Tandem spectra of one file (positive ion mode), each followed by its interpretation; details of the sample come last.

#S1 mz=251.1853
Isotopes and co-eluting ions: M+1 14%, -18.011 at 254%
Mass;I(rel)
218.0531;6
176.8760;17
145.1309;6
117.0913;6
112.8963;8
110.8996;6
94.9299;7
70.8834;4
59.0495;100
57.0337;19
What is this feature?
The ion is C12H27O5+. This ion alone may not settle the call. Confidence 0.93. Eluted at 697 s. Collision energy 35.
Assigned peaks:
- 57.0337 = C3H5O+
- 59.0495 = C3H7O+
- 117.0913 = C6H13O2+

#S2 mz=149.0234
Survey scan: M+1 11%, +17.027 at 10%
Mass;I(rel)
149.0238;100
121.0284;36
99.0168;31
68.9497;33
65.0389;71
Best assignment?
The ion is C8H5O3+. Confidence 1.00. Eluted at 699 s. Collision energy 35.
Assigned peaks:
- 65.0389 = C5H5+ loss of C3O3
- 121.0284 = C7H5O2+ loss of CO
- 149.0238 = precursor

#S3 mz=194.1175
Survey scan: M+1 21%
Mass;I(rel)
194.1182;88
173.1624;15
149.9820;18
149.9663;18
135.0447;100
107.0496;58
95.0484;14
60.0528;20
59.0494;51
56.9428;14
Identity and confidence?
The ion is C11H16NO2+. Confidence 1.00. Eluted at 700 s. Collision energy 35.
Structure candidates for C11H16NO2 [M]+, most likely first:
- (4-carboxyphenyl)methyl-trimethylazanium, C[N+](C)(C)Cc1ccc(C(=O)O)cc1: 0.26
- not listed: 0.74
Assigned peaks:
- 59.0494 = C3H7O+
- 107.0496 = C7H7O+ loss of C4H9NO
- 135.0447 = C8H7O2+ loss of C3H9N
- 194.1182 = precursor

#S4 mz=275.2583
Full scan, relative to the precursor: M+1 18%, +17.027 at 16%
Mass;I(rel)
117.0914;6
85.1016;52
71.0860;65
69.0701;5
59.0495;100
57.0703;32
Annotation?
C16H35O3+; most likely C16H34O3 as [M+H]+. No structure assigned. Confidence 0.99. Eluted at 700 s. Collision energy 35.
Structure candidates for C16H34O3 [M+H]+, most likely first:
- 1-(1-decoxypropan-2-yloxy)propan-2-ol, CCCCCCCCCCOCC(C)OCC(C)O: 0.11
- CC(C)CCCC(C)CCOCC(C)OCC(C)O (in silico): 0.08
- not listed: 0.81
Assigned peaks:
- 57.0703 = C4H9+
- 59.0495 = C3H7O+
- 69.0701 = C5H9+
- 71.0860 = C5H11+
- 85.1016 = C6H13+
- 117.0914 = C6H13O2+

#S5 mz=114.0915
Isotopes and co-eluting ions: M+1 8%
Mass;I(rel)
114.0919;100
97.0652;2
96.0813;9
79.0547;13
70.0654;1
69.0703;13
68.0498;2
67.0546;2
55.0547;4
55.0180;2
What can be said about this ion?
The ion is C6H12NO+. Confidence 1.00. Eluted at 700 s. Collision energy 35.
Assigned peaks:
- 55.0180 = C3H3O+ loss of C3H9N
- 55.0547 = C4H7+ loss of C2H5NO
- 67.0546 = C5H7+ loss of CH5NO
- 68.0498 = C4H6N+ loss of C2H6O
- 69.0703 = C5H9+ loss of CH3NO
- 70.0654 = C4H8N+ loss of C2H4O
- 79.0547 = C6H7+ loss of H2O + NH3
- 96.0813 = C6H10N+ loss of H2O
- 97.0652 = C6H9O+ loss of NH3
- 114.0919 = precursor

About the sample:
Source: Vibrio cholerae
Acquired on: Thermo Fusion Orbitrap
Sample: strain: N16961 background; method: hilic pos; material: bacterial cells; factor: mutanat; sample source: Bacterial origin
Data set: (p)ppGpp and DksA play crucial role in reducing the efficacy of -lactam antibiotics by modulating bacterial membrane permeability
